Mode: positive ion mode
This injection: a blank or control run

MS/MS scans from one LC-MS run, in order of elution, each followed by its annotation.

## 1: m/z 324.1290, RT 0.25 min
- pk 61.0288 9 "C2H5O2+"
- pk 69.0338 12 "C4H5O+"
- pk 85.0285 100 "C4H5O2+"
- pk 91.0390 15 "C3H7O3+"
- pk 97.0285 27 "C5H5O2+"
- pk 109.0286 9 "C6H5O2+"
- pk 127.0392 47 "C6H7O3+"
- pk 144.0658 16 "C6H10NO3+"
- pk 145.0498 34 "C6H9O4+"
- pk 162.0762 36 "C6H12NO4+"
Ion formula C12H22NO9+; adduct and structure open. (p = 1.00)

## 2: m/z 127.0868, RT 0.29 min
- pk 82.0652 8 "C5H8N+ (loss of CH3NO)"
- pk 83.0605 5 "C4H7N2+ (loss of C2H4O)"
- pk 84.0151 5
- pk 95.0604 4 "C5H7N2+ (loss of CH4O)"
- pk 109.0286 4
- pk 109.0762 100 "C6H9N2+ (loss of H2O)"
- pk 110.0795 7
- pk 111.0554 5 "C5H7N2O+ (loss of CH4)"
- pk 113.0346 12
- pk 127.0868 93 "precursor"
C6H11N2O+; most likely C6H10N2O as [M+H]+. No structure assigned. (p = 0.92)

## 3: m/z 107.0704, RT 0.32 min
- pk 58.0656 6
- pk 62.0189 11
- pk 63.0444 11 "C2H7O2+ (loss of C2H4O)"
- pk 79.0214 6
- pk 79.0544 6
- pk 80.0496 9
- pk 86.0036 9
- pk 89.0597 100 "C4H9O2+ (loss of H2O)"
- pk 90.0631 6
- pk 107.0704 6 "precursor"
C4H11O3+; most likely C4H10O3 as [M+H]+. No structure assigned. (p = 0.98).
Ranked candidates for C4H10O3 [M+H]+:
- Diethylene glycol, OCCOCCO, p=30%
- other, p=70%

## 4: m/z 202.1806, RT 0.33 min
- pk 58.0656 10 "C3H8N+"
- pk 62.0605 15 "C2H8NO+"
- pk 83.0605 7
- pk 85.0285 9
- pk 87.0441 3
- pk 102.0914 41 "C5H12NO+"
- pk 114.0551 2
- pk 123.1168 3 "C9H15+ (loss of C2H9NO2)"
- pk 161.0026 2
- pk 202.1806 100 "precursor"
Level 3: C11H23NO2 | [M+H]+ | 4-Hydroxy-1-(2-hydroxyethyl)-2,2,6,6-tetramethylpiperidine or isomer | CC1(C)CC(O)CC(C)(C)N1CCO

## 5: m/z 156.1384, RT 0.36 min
- pk 58.0656 100 "C3H8N+ (loss of C6H10O)"
- pk 79.0214 41
- pk 83.0493 9 "C5H7O+ (loss of C4H11N)"
- pk 83.0605 9
- pk 95.0604 16
- pk 97.0077 8
- pk 106.9921 17
- pk 125.0028 22
- pk 125.0712 9
- pk 156.1384 31 "precursor"
Ion formula C9H18NO+; adduct and structure open. (p = 1.00).
Ranked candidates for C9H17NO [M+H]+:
- Triacetonamine, CC1(C)CC(=O)CC(C)(C)N1, p=45%
- other, p=55%

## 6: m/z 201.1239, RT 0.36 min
- pk 58.0656 49 "C3H8N+"
- pk 62.0604 12 "C2H8NO+"
- pk 83.0605 100 "C4H7N2+"
- pk 87.0441 47 "C4H7O2+"
- pk 89.0598 27 "C4H9O2+"
- pk 95.0604 77 "C5H7N2+"
- pk 102.0914 40 "C5H12NO+ (loss of C4H5NO2)"
- pk 113.0711 14 "C5H9N2O+ (loss of C4H8O2)"
- pk 131.9745 15
- pk 201.1237 26 "precursor"
Ion formula C9H17N2O3+; adduct and structure open. (p = 1.00)

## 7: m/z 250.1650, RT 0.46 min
- pk 58.0656 8 "C3H8N+"
- pk 83.0604 4
- pk 100.1121 7 "C6H14N+"
- pk 131.0496 6 "C9H7O+"
- pk 176.0921 7 "C7H14NO4+ (loss of C4H10O)"
- pk 179.0820 8
- pk 214.1440 9 "C11H20NO3+ (loss of 2 H2O)"
- pk 232.1544 100 "C11H22NO4+ (loss of H2O)"
- pk 233.1572 10
- pk 250.1655 14 "precursor"
C11H24NO5+; most likely C11H23NO5 as [M+H]+. No structure assigned. Class: Organooxygen compounds. (p = 0.94).
Ranked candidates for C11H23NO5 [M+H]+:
- 3,4,5,6-tetrahydroxy-2-(pentylamino)hexanal, CCCCCNC(C=O)C(O)C(O)C(O)CO, p=9%
- CC(C)CCNCC1OC(O)(CO)C(O)C1O, p=4%
- CC(C)CCNC(C=O)C(O)C(O)C(O)CO (in silico), p=3%
- other, p=84%

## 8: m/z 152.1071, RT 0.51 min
- pk 59.0496 100 "C3H7O+ (loss of C6H7N)"
- pk 97.0649 18 "C6H9O+ (loss of C3H5N)"
- pk 107.0493 29 "C7H7O+ (loss of C2H7N)"
- pk 121.0398 18
- pk 128.0195 17
- pk 129.0199 17
- pk 130.0171 22
- pk 130.9821 22
- pk 134.0967 100 "C9H12N+ (loss of H2O)"
- pk 152.1072 58 "precursor"
Ion formula C9H14NO+; adduct and structure open. (p = 0.98)

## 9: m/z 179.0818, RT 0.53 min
- pk 100.0758 8
- pk 111.9685 3
- pk 120.0684 2 "C7H8N2+•"
- pk 120.0810 2 "C8H10N+ (loss of CHNO2)"
- pk 121.0763 2 "C7H9N2+ (loss of C2H2O2)"
- pk 133.0763 4 "C8H9N2+ (loss of CH2O2)"
- pk 148.0760 4
- pk 161.0710 17 "C9H9N2O+ (loss of H2O)"
- pk 162.1277 3
- pk 179.0818 100 "precursor"
Ion formula C9H11N2O2+; adduct and structure open. (p = 1.00)

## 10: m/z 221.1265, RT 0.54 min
- pk 58.0656 47 "C3H8N+"
- pk 83.0605 17 "C4H7N2+"
- pk 90.9767 41
- pk 122.0578 100 "C5H9NNaO+ (loss of C5H9NO)"
- pk 131.0606 9
- pk 148.0872 10
- pk 178.1233 9
- pk 204.1126 10
- pk 205.1334 8
- pk 221.1286 20 "precursor"
Ion formula C10H18N2NaO2+; adduct and structure open. This ion alone may not settle the call. (p = 0.97)

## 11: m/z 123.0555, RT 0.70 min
- pk 78.0339 3
- pk 79.0181 7 "C5H3O+ (loss of CH4N2)"
- pk 79.0544 5
- pk 95.0492 8
- pk 96.0444 100 "C5H6NO+ (loss of HCN)"
- pk 97.0479 5
- pk 105.0700 26
- pk 106.0734 4
- pk 107.0731 3
- pk 123.0555 59 "precursor"
C6H7N2O+; most likely C6H6N2O as [M+H]+. No structure assigned. Class: Pyridines and derivatives. (p = 0.95).
Ranked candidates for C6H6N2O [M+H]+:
- Nicotinamide, NC(=O)c1cccnc1, p=24%
- Picolinamide, NC(=O)c1ccccn1, p=11%
- other, p=65%

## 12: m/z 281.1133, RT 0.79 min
- pk 85.0285 27 "C4H5O2+"
- pk 97.0287 22 "C5H5O2+"
- pk 103.0391 11 "C4H7O3+"
- pk 119.0606 100 "C7H7N2+"
- pk 131.0605 45 "C8H7N2+"
- pk 143.0605 68 "C9H7N2+"
- pk 155.0608 14 "C10H7N2+"
- pk 161.0710 62 "C9H9N2O+"
- pk 185.0716 31 "C11H9N2O+ (loss of C2H8O4)"
- pk 245.0929 15 "C13H13N2O3+ (loss of 2 H2O)"
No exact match. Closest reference: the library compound, Cc1ccc([N+](=O)[O-])cc1NC1OC(C(O)CO)C(O)C1O ([M+H]+ 315.1187), shifted by -34.0055 (-H2O2). That gives C13H16N2O5 ([M+H]+). The link is tentative.

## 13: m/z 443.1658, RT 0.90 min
- pk 85.0285 65 "C4H5O2+"
- pk 97.0285 17 "C5H5O2+"
- pk 119.0606 100 "C7H7N2+"
- pk 131.0607 21 "C8H7N2+"
- pk 143.0606 43 "C9H7N2+"
- pk 155.0604 16 "C10H7N2+"
- pk 161.0710 62 "C9H9N2O+"
- pk 185.0713 34 "C11H9N2O+"
- pk 245.0921 15 "C13H13N2O3+"
- pk 263.1028 18 "C13H15N2O4+"
C19H27N2O10+; most likely C19H26N2O10 as [M+H]+. No structure assigned. Class: Benzene and substituted derivatives. (p = 0.98).
Ranked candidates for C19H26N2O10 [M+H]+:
- N#Cc1ccc(NC2OC(CO)C(OC3OC(CO)C(O)C(O)C3O)C(O)C2O)cc1 (in silico), p=17%
- other, p=83%

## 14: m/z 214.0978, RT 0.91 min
- pk 58.0656 15
- pk 72.0811 3
- pk 84.9597 4
- pk 86.0966 3
- pk 88.0757 8
- pk 100.1121 3
- pk 195.1495 4
- pk 196.0874 100 "C12H10N3+ (loss of H2O)"
- pk 197.0909 16
- pk 214.0979 31 "precursor"
Ion formula C12H12N3O+; adduct and structure open. (p = 0.91)

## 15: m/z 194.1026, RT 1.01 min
- pk 89.0598 12 "C4H9O2+"
- pk 99.0441 26 "C5H7O2+ (loss of C2H9NO3)"
- pk 101.0235 7 "C4H5O3+ (loss of C3H11NO2)"
- pk 115.0391 41 "C5H7O3+ (loss of C2H9NO2)"
- pk 141.9707 11
- pk 142.9785 7
- pk 149.9617 6
- pk 159.0652 100 "C7H11O4+ (loss of H2O + NH3)"
- pk 160.0686 9
- pk 170.9733 17
C7H16NO5+; most likely C7H12O5 as [M+NH4]+. No structure assigned. (p = 0.99)

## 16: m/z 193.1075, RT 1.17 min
- pk 87.0441 100 "C4H7O2+"
- pk 88.0474 5
- pk 89.0598 6 "C4H9O2+"
- pk 114.0915 7
- pk 117.0549 8 "C5H9O3+ (loss of C3H8O2)"
- pk 135.0443 6
- pk 141.9706 8
- pk 142.9786 7
- pk 159.0651 10 "C7H11O4+ (loss of CH6O)"
- pk 170.9732 16
C8H17O5+; most likely C8H16O5 as [M+H]+. No structure assigned. (p = 0.95)

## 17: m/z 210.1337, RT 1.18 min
- pk 58.0656 4
- pk 70.0654 3
- pk 80.9480 3
- pk 81.0449 15
- pk 86.0965 3
- pk 87.0441 100 "C4H7O2+"
- pk 88.0475 4
- pk 105.0336 14 "C7H5O+"
- pk 133.1016 2
- pk 149.0599 26
C8H20NO5+; most likely C8H16O5 as [M+NH4]+. No structure assigned. (p = 0.93).
Ranked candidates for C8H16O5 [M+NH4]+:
- 2-[2-(2-hydroxyethoxy)ethoxy]ethyl acetate, CC(=O)OCCOCCOCCO, p=36%
- other, p=64%

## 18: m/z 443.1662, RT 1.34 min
- pk 85.0284 49 "C4H5O2+"
- pk 119.0606 100 "C7H7N2+"
- pk 127.0394 17 "C6H7O3+"
- pk 131.0608 19 "C8H7N2+"
- pk 143.0605 54 "C9H7N2+"
- pk 145.0499 16 "C6H9O4+"
- pk 155.0608 12 "C10H7N2+"
- pk 161.0708 54 "C9H9N2O+"
- pk 185.0715 28 "C11H9N2O+"
- pk 263.1031 18 "C13H15N2O4+"
C19H27N2O10+; most likely C19H26N2O10 as [M+H]+. No structure assigned. Class: Benzene and substituted derivatives. (p = 0.97).
Ranked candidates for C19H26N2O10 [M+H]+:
- N#Cc1ccc(NC2OC(CO)C(OC3OC(CO)C(O)C(O)C3O)C(O)C2O)cc1 (in silico), p=17%
- other, p=83%

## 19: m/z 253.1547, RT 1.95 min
- pk 58.0656 14 "C3H8N+"
- pk 87.0441 10 "C4H7O2+"
- pk 97.0761 23 "C5H9N2+"
- pk 111.0804 11 "C7H11O+"
- pk 163.1232 13 "C10H15N2+ (loss of C3H6O3)"
- pk 165.0908 12 "C10H13O2+ (loss of C3H8N2O)"
- pk 183.1021 22 "C10H15O3+ (loss of C3H6N2)"
- pk 193.1340 59 "C11H17N2O+ (loss of C2H4O2)"
- pk 235.1442 10 "C13H19N2O2+ (loss of H2O)"
- pk 253.1545 100 "precursor"
Best ion formula, uncertain: C13H21N2O3+. (p = 0.80)

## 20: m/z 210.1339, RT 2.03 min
- pk 59.0496 49 "C3H7O+"
- pk 103.0754 9 "C5H11O2+"
- pk 105.0336 12 "C7H5O+"
- pk 117.0548 100 "C5H9O3+ (loss of C3H11NO2)"
- pk 117.0911 4
- pk 118.0581 7
- pk 133.0863 6 "C6H13O3+ (loss of C2H7NO2)"
- pk 149.0598 23
- pk 193.1075 8 "C8H17O5+ (loss of NH3)"
- pk 193.1340 8
C8H20NO5+; most likely C8H16O5 as [M+NH4]+. No structure assigned. (p = 0.95)

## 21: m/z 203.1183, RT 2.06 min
- pk 81.0449 54 "C4H5N2+"
- pk 81.0700 7 "C6H9+"
- pk 97.0649 10 "C6H9O+"
- pk 109.0650 37 "C7H9O+ (loss of C5H6N2)"
- pk 123.0806 11 "C8H11O+ (loss of C4H4N2)"
- pk 169.0861 27
- pk 171.0918 14 "C11H11N2+ (loss of CH4O)"
- pk 185.1076 16 "C12H13N2+ (loss of H2O)"
- pk 190.0743 14
- pk 203.1183 100 "precursor"
Ion formula C12H15N2O+; adduct and structure open. (p = 0.98).
Ranked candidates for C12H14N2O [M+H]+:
- [3-(1H-imidazol-5-ylmethyl)-2-methylphenyl]methanol, Cc1c(CO)cccc1Cc1cnc[nH]1, p=10%
- other, p=90%

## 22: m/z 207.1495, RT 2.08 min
- pk 71.0494 3 "C4H7O+"
- pk 81.0449 11 "C4H5N2+"
- pk 83.0604 3 "C4H7N2+"
- pk 84.9598 6
- pk 137.1078 5 "C8H13N2+ (loss of C4H6O)"
- pk 149.1074 5 "C9H13N2+ (loss of C3H6O)"
- pk 165.1387 3 "C10H17N2+ (loss of C2H2O)"
- pk 184.9697 3
- pk 189.1390 5 "C12H17N2+ (loss of H2O)"
- pk 207.1495 100 "precursor"
Ion formula C12H19N2O+; adduct and structure open. (p = 0.95)

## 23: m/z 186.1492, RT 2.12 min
- pk 81.0700 37 "C6H9+"
- pk 85.0649 58 "C5H9O+"
- pk 86.0601 100 "C4H8NO+"
- pk 109.0650 41 "C7H9O+ (loss of C3H11NO)"
- pk 123.0806 24 "C8H11O+ (loss of C2H9NO)"
- pk 123.1170 72 "C9H15+ (loss of CH5NO2)"
- pk 130.0866 34 "C6H12NO2+ (loss of C4H8)"
- pk 163.9405 32
- pk 169.0860 39
- pk 186.1493 94 "precursor"
Ion formula C10H20NO2+; adduct and structure open. (p = 0.99)

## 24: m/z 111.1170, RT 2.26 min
- pk 55.0547 25 "C4H7+ (loss of C4H8)"
- pk 67.0546 5 "C5H7+ (loss of C3H8)"
- pk 69.0702 100 "C5H9+ (loss of C3H6)"
- pk 70.0735 6
- pk 70.9421 5
- pk 79.0181 6
- pk 83.0856 5 "C6H11+ (loss of C2H4)"
- pk 87.0041 7
- pk 88.0043 10
- pk 97.0096 5
Ion formula C8H15+; adduct and structure open. (p = 0.99)

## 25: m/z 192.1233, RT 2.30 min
- pk 57.0340 3
- pk 59.0496 48 "C3H7O+"
- pk 73.0651 100 "C4H9O+"
- pk 74.0684 4
- pk 99.0441 2
- pk 102.0550 38 "C4H8NO2+ (loss of C4H10O2)"
- pk 103.0584 2
- pk 117.0912 1
- pk 131.1069 2
- pk 170.9734 1
Best ion formula, uncertain: C8H18NO4+. Class: Carboxylic acids and derivatives. (p = 0.83)

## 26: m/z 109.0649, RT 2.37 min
- pk 69.0338 7 "C4H5O+ (loss of C3H4)"
- pk 77.9990 12
- pk 79.0544 58 "C6H7+ (loss of CH2O)"
- pk 81.0700 100 "C6H9+ (loss of CO)"
- pk 82.0653 11
- pk 82.0734 8
- pk 87.0041 62
- pk 96.0093 5
- pk 105.0034 5
- pk 109.0649 51 "precursor"
Ion formula C7H9O+; adduct and structure open. May be an in-source fragment. (p = 0.97)

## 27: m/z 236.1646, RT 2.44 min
- pk 58.0656 24 "C3H8N+"
- pk 59.0496 97 "C3H7O+"
- pk 90.9767 26
- pk 113.0598 95 "C6H9O2+"
- pk 146.0967 36 "C10H12N+ (loss of C4H10O2)"
- pk 148.1124 54 "C10H14N+ (loss of C4H8O2)"
- pk 218.1540 100 "C14H20NO+ (loss of H2O)"
- pk 219.1226 28
- pk 219.1580 17
- pk 236.1647 64 "precursor"
C14H22NO2+; most likely C14H21NO2 as [M+H]+. No structure assigned. (p = 0.83)

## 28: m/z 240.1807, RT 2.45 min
- pk 58.0656 100
- pk 59.0496 57 "C3H7O+"
- pk 89.0597 9 "C4H9O2+"
- pk 103.0754 72 "C5H11O2+"
- pk 133.0863 6
- pk 147.1016 12 "C7H15O3+ (loss of C3H11NO2)"
- pk 168.1387 7 "C10H18NO+ (loss of H8O4)"
- pk 222.1493 6
- pk 223.1540 10 "C10H23O5+ (loss of NH3)"
- pk 240.1792 7 "precursor"
Ion formula C10H26NO5+; adduct and structure open. Class: Organooxygen compounds. (p = 0.97)

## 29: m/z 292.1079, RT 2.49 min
- pk 58.0656 32
- pk 113.0599 1
- pk 123.0808 1
- pk 221.1645 1
- pk 249.0897 1
- pk 274.1442 1
- pk 276.0762 2 "C16H10N3O2+ (loss of CH4)"
- pk 277.0846 19 "C16H11N3O2+•"
- pk 278.0887 4
- pk 292.1081 100 "precursor"
Best formula C17H13N3O2 as [M+H]+; not identified further.

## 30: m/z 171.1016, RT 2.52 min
- pk 55.0547 19 "C4H7+"
- pk 69.0702 23 "C5H9+"
- pk 83.0857 36 "C6H11+ (loss of C3H4O3)"
- pk 93.0699 31 "C7H9+ (loss of C2H6O3)"
- pk 100.1121 7
- pk 107.0856 31 "C8H11+ (loss of CH2O2 + H2O)"
- pk 111.0806 100 "C7H11O+ (loss of C2H4O2)"
- pk 112.0839 9
- pk 125.0963 83 "C8H13O+ (loss of CH2O2)"
- pk 153.0911 22 "C9H13O2+ (loss of H2O)"
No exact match. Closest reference: 6-[(2Z)-pent-2-en-1-yl]oxan-2-one, CCC=CCC1CCCC(=O)O1 ([M+H]+ 169.1223), shifted by +1.9793 (+O -CH2). Ion C9H15O3+, neutral C9H14O3. Treat the relationship as a lead only.

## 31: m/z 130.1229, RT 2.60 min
- pk 60.0448 100 "C2H6NO+ (loss of C5H10)"
- pk 71.0858 22 "C5H11+ (loss of C2H5NO)"
- pk 84.0445 19
- pk 84.0809 6 "C5H10N+ (loss of C2H6O)"
- pk 86.0965 11 "C5H12N+ (loss of C2H4O)"
- pk 87.0041 17
- pk 88.0043 3
- pk 97.0074 5
- pk 113.9639 14
- pk 130.1230 69 "precursor"
C7H16NO+; most likely C7H15NO as [M+H]+. No structure assigned. (p = 0.91).
Ranked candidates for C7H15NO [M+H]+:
- N-(2-methylbutyl)acetamide, CCC(C)CNC(C)=O, p=11%
- N-pentylacetamide, CCCCCNC(C)=O, p=9%
- N-(3-Methylbutyl)acetamide, CC(=O)NCCC(C)C, p=7%
- other, p=73%

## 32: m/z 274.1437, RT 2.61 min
- pk 58.0656 23 "C3H8N+"
- pk 133.0652 17 "C9H9O+"
- pk 143.0492 31 "C10H7O+"
- pk 161.0598 22 "C10H9O2+"
- pk 183.0809 20 "C13H11O+ (loss of C3H9NO2)"
- pk 191.0707 56 "C11H11O3+ (loss of C5H9N)"
- pk 192.0743 18
- pk 211.1332 32
- pk 215.1067 72 "C14H15O2+ (loss of C2H5NO)"
- pk 274.1440 100 "precursor"
C16H20NO3+; most likely C16H19NO3 as [M+H]+. No structure assigned. (p = 0.84).
Ranked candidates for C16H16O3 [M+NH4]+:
- Xenognosin A, COc1cc(O)ccc1CC=Cc1ccc(O)cc1, p=12%
- O=C1C2C3C=CC(C3)C2C(=O)C2C3CC(C4OC34)C12, p=4%
- other, p=84%

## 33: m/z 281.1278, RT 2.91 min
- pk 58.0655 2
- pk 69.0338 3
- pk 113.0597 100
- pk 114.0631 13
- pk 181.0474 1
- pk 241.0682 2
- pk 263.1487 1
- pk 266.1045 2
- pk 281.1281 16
Not annotated.

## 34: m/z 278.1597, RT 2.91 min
- pk 69.0338 2
- pk 89.0597 2
- pk 111.0442 3
- pk 113.0598 100 "C6H9O2+"
- pk 155.0703 23
- pk 156.0736 2
- pk 173.0810 13 "C8H13O4+"
- pk 217.1071 2
- pk 261.1332 37 "C12H21O6+ (loss of NH3)"
- pk 262.1365 5
C12H24NO6+; most likely C12H20O6 as [M+NH4]+. No structure assigned. (p = 0.98)

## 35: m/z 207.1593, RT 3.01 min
- pk 55.0547 15 "C4H7+"
- pk 57.0704 24 "C4H9+"
- pk 73.0651 4
- pk 83.0856 6 "C6H11+"
- pk 84.9598 5
- pk 89.0597 100 "C4H9O2+"
- pk 90.0631 5
- pk 101.0962 12 "C6H13O+"
- pk 133.0862 12 "C6H13O3+ (loss of C4H10O)"
- pk 151.0966 7 "C6H15O4+ (loss of C4H8)"
Ion formula C10H23O4+; adduct and structure open. Class: Organooxygen compounds. (p = 1.00)

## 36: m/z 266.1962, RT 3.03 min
- pk 59.0496 71 "C3H7O+"
- pk 73.0650 30 "C4H9O+"
- pk 87.0441 28 "C4H7O2+"
- pk 89.0597 23 "C4H9O2+"
- pk 103.0754 100 "C5H11O2+"
- pk 115.0755 19 "C6H11O2+"
- pk 117.0912 41 "C6H13O2+"
- pk 182.0716 46
- pk 209.1174 46
- pk 249.1484 22
C12H28NO5+; most likely C12H24O5 as [M+NH4]+. No structure assigned. (p = 0.97)

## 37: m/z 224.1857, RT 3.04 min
- pk 55.0547 11 "C4H7+"
- pk 57.0703 14 "C4H9+ (piece *CCCC)"
- pk 83.0856 5 "C6H11+"
- pk 89.0597 100 "C4H9O2+ (piece *CCOCCO)"
- pk 101.0962 15 "C6H13O+ (piece *CCOCCCC)"
- pk 133.0862 33
- pk 145.1225 14 "C8H17O2+ (piece *CCOCCOCCCC)"
- pk 151.0966 35 "C6H15O4+ (piece *OCCOCCOCCO)"
- pk 207.1385 6
- pk 207.1593 34 "C10H23O4+ (loss of NH3)"
C10H22O4, seen as [M+NH4]+; assigned to Triethylene glycol monobutyl ether, CCCCOCCOCCOCCO. Class: Organooxygen compounds. (p = 0.96).
Ranked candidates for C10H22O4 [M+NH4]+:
- Triethylene glycol monobutyl ether, CCCCOCCOCCOCCO, p=96%
- other, p=4%

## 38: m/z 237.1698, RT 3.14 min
- pk 55.0547 9 "C4H7+"
- pk 57.0704 12 "C4H9+"
- pk 59.0496 33 "C3H7O+"
- pk 87.0442 18 "C4H7O2+"
- pk 89.0598 21 "C4H9O2+"
- pk 101.0962 11 "C6H13O+"
- pk 103.0754 100 "C5H11O2+"
- pk 107.0704 14 "C4H11O3+"
- pk 113.0598 6 "C6H9O2+"
- pk 163.1329 14 "C8H19O3+ (loss of C3H6O2)"
C11H25O5+; most likely C11H24O5 as [M+H]+. No structure assigned. (p = 0.97)
